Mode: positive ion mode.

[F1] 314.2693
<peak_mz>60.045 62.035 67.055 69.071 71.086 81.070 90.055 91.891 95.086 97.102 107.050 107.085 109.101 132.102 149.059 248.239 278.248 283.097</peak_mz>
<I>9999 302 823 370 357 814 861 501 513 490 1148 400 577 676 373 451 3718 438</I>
<ion>"C2H6NO+" "" "C5H7+" "" "" "C6H9+" "C3H8NO2+" "" "C7H11+" "C7H13+" "C7H7O+" "" "C8H13+" "C6H14NO2+" "" "" "C18H32NO+ (loss of 2 H2O)" ""</ion>
Result: Likely formula C18H35NO3 ([M+H]+, ion C18H36NO3+). Eluted at 4.1 min.
Possible structures for C18H35NO3 [M+H]+ (probability): Prosopinine, CCC(=O)CCCCCCCCCC1CCC(O)C(CO)N1 0.09; 12-[5-hydroxy-6-(hydroxymethyl)piperidin-2-yl]dodecan-2-one, CC(=O)CCCCCCCCCCC1CCC(O)C(CO)N1 0.07; 12-[5-hydroxy-6-(hydroxymethyl)piperidin-2-yl]dodecan-6-one, CCCCCC(=O)CCCCCCC1CCC(O)C(CO)N1 0.05; other 0.79

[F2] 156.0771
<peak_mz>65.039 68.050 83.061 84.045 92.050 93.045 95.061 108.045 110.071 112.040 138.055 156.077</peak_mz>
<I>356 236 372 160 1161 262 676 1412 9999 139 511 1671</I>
<ion>"" "" "" "" "" "" "C5H7N2+ (loss of CH3NO2)" "" "C5H8N3+ histidine immonium" "" "" "precursor"</ion>
Result: histidine, NC(Cc1c[nH]cn1)C(=O)O; C6H9N3O2, [M+H]+. No standard was run. Likely class: Carboxylic acids and derivatives. Eluted at 0.3 min.
Possible structures for C6H9N3O2 [M+H]+ (probability): histidine, NC(Cc1c[nH]cn1)C(=O)O 0.92; other 0.08

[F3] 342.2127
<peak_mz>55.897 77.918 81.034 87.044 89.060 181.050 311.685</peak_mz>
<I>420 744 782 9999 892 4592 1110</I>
<ion>"" "" "C5H5O+" "C4H7O2+" "C4H9O2+" "C9H9O4+" ""</ion>
Result: Likely formula C14H28O8 ([M+NH4]+, ion C14H32NO8+). Eluted at 2.5 min.
Possible structures for C14H28O8 [M+NH4]+ (probability): formylmethyl hexaethylene glycol, O=CCOCCOCCOCCOCCOCCOCCO 0.15; other 0.85

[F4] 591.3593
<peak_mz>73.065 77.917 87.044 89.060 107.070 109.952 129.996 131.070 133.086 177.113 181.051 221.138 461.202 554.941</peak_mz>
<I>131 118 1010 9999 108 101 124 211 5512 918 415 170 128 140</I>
<ion>"" "" "C4H7O2+" "C4H9O2+" "" "" "" "C6H11O3+" "C6H13O3+" "C8H17O4+" "" "C10H21O5+" "" ""</ion>
Result: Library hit: HO-PEG13-OH; C26H54O14; [M+H]+; OCCOCCOCCOCCOCCOCCOCCOCCOCCOCCOCCOCCOCCO. Eluted at 2.8 min.

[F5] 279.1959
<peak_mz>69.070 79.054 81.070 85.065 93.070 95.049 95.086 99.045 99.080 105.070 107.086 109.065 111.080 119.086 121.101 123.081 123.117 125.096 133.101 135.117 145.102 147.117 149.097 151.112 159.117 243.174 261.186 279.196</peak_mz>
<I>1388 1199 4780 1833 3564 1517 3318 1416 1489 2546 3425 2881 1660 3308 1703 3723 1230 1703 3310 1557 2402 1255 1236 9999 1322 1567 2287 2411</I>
<ion>"C5H9+" "C6H7+" "C6H9+" "" "C7H9+" "C6H7O+" "C7H11+" "" "C6H11O+" "C8H9+" "C8H11+" "C7H9O+" "C7H11O+" "C9H11+" "C9H13+" "C8H11O+" "C9H15+" "C8H13O+" "C10H13+" "C10H15+" "C11H13+" "C11H15+" "C10H13O+" "C10H15O+" "C12H15+" "C17H23O+ (loss of 2 H2O)" "" "precursor"</ion>
Result: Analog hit: FA 18:3;O | [M+H]+ | delta -16.0313 | -CH4. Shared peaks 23, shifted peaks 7. That gives C17H26O3 ([M+H]+). The formula is firmer than the structure. Eluted at 3.9 min.

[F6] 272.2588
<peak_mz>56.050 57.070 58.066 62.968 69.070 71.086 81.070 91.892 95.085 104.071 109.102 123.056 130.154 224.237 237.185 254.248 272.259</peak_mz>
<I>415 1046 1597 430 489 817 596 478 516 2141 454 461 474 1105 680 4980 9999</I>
<ion>"C3H6N+" "C4H9+" "C3H8N+" "" "C5H9+" "C5H11+" "C6H9+" "" "C7H11+" "C4H10NO2+" "C8H13+" "" "" "C15H30N+ (loss of CH4O2)" "" "C16H32NO+ (loss of H2O)" "precursor"</ion>
Result: Composition C16H34NO2+; not identified further. Eluted at 4.5 min.

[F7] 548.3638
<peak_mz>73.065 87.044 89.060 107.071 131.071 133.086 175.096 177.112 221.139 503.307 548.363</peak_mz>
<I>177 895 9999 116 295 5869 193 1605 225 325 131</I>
<ion>"" "C4H7O2+" "C4H9O2+" "" "" "C6H13O3+" "" "C8H17O4+" "" "" "precursor"</ion>
Result: Likely formula C24H50O12 ([M+NH4]+, ion C24H54NO12+). Likely class: Organooxygen compounds. Eluted at 2.6 min.
Possible structures for C24H50O12 [M+NH4]+ (probability): CCOCCOCCOCCOCCOCCOCCOCCOCCOCCOCCOCCO (in silico) 0.13; other 0.87

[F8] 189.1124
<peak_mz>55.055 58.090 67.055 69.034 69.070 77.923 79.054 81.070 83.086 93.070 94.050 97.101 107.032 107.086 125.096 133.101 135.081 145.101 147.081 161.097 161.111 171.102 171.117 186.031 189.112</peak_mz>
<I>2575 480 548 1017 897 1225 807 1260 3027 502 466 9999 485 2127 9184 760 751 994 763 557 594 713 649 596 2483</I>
<ion>"C4H7+" "" "C5H7+" "C4H5O+" "C5H9+" "" "C6H7+" "C6H9+" "C6H11+" "C7H9+ (loss of C2H8O4)" "" "C7H13+ (loss of C2H4O4)" "" "C8H11+ (loss of CH6O4)" "C8H13O+ (loss of CH2O2 + H2O)" "" "C9H11O+ (loss of 3 H2O)" "" "" "" "" "C9H15O3+ (loss of H2O)" "" "" "precursor"</ion>
Result: Composition C9H17O4+; not identified further. Eluted at 4.0 min.

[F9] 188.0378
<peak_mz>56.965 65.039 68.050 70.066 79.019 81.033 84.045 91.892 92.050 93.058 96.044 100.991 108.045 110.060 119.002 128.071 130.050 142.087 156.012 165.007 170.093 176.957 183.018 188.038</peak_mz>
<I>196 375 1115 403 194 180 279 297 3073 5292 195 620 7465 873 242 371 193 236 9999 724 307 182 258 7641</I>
<ion>"" "" "C4H6N+" "C4H8N+" "" "" "" "" "C6H6N+ (loss of CH4O3S)" "C6H7N+•" "" "" "C6H6NO+ (loss of CH4O2S)" "C6H8NO+ (loss of CH2O2S)" "" "" "" "" "C6H6NO2S+ (loss of CH4O)" "" "" "" "" "precursor"</ion>
Result: Likely formula C7H9NO3S ([M+H]+, ion C7H10NO3S+). Likely class: Benzene and substituted derivatives. Eluted at 0.3 min.
Possible structures for C7H9NO3S [M+H]+ (probability): methyl 4-aminobenzenesulfonate, COS(=O)(=O)c1ccc(N)cc1 (in silico) 0.24; other 0.76

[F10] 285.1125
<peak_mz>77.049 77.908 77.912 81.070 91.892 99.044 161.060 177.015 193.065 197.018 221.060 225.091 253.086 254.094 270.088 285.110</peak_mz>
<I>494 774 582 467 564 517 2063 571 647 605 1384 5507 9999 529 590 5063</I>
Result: Unassigned. Eluted at 1.9 min.

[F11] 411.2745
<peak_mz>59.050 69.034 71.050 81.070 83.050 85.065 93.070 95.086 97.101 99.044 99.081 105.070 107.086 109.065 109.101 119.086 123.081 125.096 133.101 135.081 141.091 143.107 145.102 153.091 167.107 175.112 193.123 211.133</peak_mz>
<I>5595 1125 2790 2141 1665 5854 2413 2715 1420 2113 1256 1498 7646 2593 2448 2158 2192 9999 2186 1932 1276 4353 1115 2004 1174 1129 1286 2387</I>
<ion>"C3H7O+" "C4H5O+" "C4H7O+" "C6H9+" "C5H7O+" "C5H9O+" "C7H9+" "C7H11+" "C7H13+" "C5H7O2+" "C6H11O+" "C8H9+" "C8H11+" "C7H9O+" "C8H13+" "C9H11+" "C8H11O+" "C8H13O+" "C10H13+" "C9H11O+" "C8H13O2+" "C8H15O2+" "C11H13+" "C9H13O2+" "C10H15O2+" "C12H15O+" "C12H17O2+" "C12H19O3+"</ion>
Result: Composition C23H39O6+; not identified further. Eluted at 3.7 min.

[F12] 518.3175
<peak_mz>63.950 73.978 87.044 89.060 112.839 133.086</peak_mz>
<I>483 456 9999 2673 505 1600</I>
<ion>"" "" "C4H7O2+" "C4H9O2+" "" "C6H13O3+"</ion>
Result: Likely formula C22H44O12 ([M+NH4]+, ion C22H48NO12+). Likely class: Carboxylic acids and derivatives. Eluted at 2.9 min.
Possible structures for C22H44O12 [M+NH4]+ (probability): CC(=O)OCCOCCOCCOCCOCCOCCOCCOCCOCCOCCO (in silico) 0.21; COC(=O)CCOCCOCCOCCOCCOCCOCCOCCOCCOCCO 0.03; other 0.76

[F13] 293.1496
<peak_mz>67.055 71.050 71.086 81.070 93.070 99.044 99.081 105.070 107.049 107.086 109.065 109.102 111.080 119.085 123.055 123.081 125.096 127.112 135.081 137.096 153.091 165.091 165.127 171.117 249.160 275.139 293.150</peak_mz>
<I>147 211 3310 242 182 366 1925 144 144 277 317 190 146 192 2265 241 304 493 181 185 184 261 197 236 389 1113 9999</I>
<ion>"C5H7+" "C4H7O+" "C5H11+" "C6H9+" "C7H9+" "C5H7O2+" "C6H11O+" "C8H9+" "C7H7O+" "C8H11+" "C7H9O+" "C8H13+" "C7H11O+" "C9H11+" "C6H7N2O+" "C8H11O+" "C8H13O+" "C8H15O+" "C9H11O+" "C9H13O+" "C9H13O2+" "C10H13O2+" "C11H17O+" "C13H15+" "C14H21N2O2+ (loss of CO2)" "C15H19N2O3+ (loss of H2O)" "precursor"</ion>
Result: Ion formula probably C15H21N2O4+. Eluted at 2.5 min.

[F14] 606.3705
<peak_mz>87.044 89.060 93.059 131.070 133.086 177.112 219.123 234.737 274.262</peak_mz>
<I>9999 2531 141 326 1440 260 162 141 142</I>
<ion>"C4H7O2+" "C4H9O2+" "" "" "C6H13O3+" "" "" "" ""</ion>
Result: Likely formula C26H52O14 ([M+NH4]+, ion C26H56NO14+). Likely class: Carboxylic acids and derivatives. Eluted at 3.0 min.
Possible structures for C26H52O14 [M+NH4]+ (probability): CC(=O)OCCOCCOCCOCCOCCOCCOCCOCCOCCOCCOCCOCCO (in silico) 0.23; other 0.77

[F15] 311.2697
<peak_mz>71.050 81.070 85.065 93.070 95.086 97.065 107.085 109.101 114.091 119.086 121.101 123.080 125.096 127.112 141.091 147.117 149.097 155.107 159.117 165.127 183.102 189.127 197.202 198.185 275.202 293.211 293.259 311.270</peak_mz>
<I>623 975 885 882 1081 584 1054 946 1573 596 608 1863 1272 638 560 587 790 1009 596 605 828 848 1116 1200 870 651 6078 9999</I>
<ion>"C4H7O+" "C6H9+" "C5H9O+" "C7H9+" "C7H11+" "C6H9O+" "C8H11+" "C8H13+" "C6H12NO+" "C9H11+" "C9H13+" "C8H11O+" "C8H13O+" "C8H15O+" "C8H13O2+" "C11H15+" "C10H13O+" "C9H15O2+" "C12H15+" "C11H17O+" "" "" "C12H25N2+" "C12H24NO+" "" "" "C18H33N2O+ (loss of H2O)" "precursor"</ion>
Result: Ion formula probably C18H35N2O2+. Eluted at 4.0 min.

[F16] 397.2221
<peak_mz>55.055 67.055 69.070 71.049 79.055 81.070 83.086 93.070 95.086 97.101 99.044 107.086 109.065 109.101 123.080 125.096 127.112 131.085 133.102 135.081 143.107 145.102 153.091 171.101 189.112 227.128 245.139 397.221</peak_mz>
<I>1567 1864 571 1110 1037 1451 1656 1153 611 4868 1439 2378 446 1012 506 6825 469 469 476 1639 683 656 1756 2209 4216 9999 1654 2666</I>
<ion>"C4H7+" "C5H7+" "C5H9+" "C4H7O+" "C6H7+" "C6H9+" "C6H11+" "C7H9+" "C7H11+" "C7H13+" "C5H7O2+" "C8H11+" "C7H9O+" "C8H13+" "C8H11O+" "C8H13O+" "C8H15O+" "C10H11+" "C10H13+" "C9H11O+" "C8H15O2+" "C11H13+" "C9H13O2+" "C9H15O3+" "C9H17O4+" "C12H19O4+" "C12H21O5+" "precursor"</ion>
Result: Composition C21H33O7+; not identified further. This ion alone may not settle the call. Eluted at 4.0 min.

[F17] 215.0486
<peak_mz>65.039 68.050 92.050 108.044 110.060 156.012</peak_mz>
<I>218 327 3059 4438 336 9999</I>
<ion>"C5H5+" "C4H6N+" "C6H6N+" "C6H6NO+" "C6H8NO+" "C6H6NO2S+ (loss of C2H5NO)"</ion>
Result: [M+H]+, C8H10N2O3S, CC(=O)NS(=O)(=O)c1ccc(N)cc1, Sulfacetamide [level 2]. Eluted at 0.6 min.

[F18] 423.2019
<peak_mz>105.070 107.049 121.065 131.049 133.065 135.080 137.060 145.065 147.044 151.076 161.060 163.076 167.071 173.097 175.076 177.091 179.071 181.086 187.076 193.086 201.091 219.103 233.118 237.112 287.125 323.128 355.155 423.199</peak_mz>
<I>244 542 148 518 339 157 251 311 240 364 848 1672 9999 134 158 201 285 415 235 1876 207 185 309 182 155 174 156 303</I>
<ion>"" "C7H7O+" "" "C9H7O+" "" "" "" "" "" "" "C10H9O2+" "C10H11O2+" "C9H11O3+" "" "" "" "" "C10H13O3+" "" "C11H13O3+" "" "" "" "" "" "" "" "precursor"</ion>
Result: Composition C22H31O8+; not identified further. Likely class: Dibenzylbutane lignans. Eluted at 2.9 min.

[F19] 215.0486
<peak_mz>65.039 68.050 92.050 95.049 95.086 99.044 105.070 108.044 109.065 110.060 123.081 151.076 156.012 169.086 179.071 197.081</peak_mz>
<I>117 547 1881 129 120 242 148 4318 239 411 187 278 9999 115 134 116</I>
<ion>"C5H5+" "C4H6N+" "C6H6N+" "" "" "" "" "C6H6NO+" "" "C6H8NO+" "" "" "C6H6NO2S+ (loss of C2H5NO)" "" "" ""</ion>
Result: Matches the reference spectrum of Sulfacetamide. Formula C8H10N2O3S, ion [M+H]+, structure CC(=O)NS(=O)(=O)c1ccc(N)cc1. Eluted at 1.0 min.

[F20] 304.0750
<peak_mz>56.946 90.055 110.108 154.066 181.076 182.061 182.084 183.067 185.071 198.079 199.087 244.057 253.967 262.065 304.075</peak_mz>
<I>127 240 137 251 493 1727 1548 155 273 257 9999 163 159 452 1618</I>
<ion>"" "" "" "" "C12H9N2+" "" "C12H10N2+•" "" "" "" "C12H11N2O+" "" "" "C12H12N3O2S+ (loss of C2H2O)" "precursor"</ion>
Result: Ion formula probably C14H14N3O3S+. Eluted at 0.9 min.
Possible structures for C14H13N3O3S [M+H]+ (probability): N-[4-(pyridin-3-ylmethylideneamino)phenyl]sulfonylacetamide, CC(=O)NS(=O)(=O)c1ccc(N=Cc2cccnc2)cc1 0.13; other 0.87

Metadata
Organism or sample type: Homo sapiens
Acquired on: Q Exactive
Sample metadata: material: skin swab
Data set: Pharm vs Control Skin study
MassIVE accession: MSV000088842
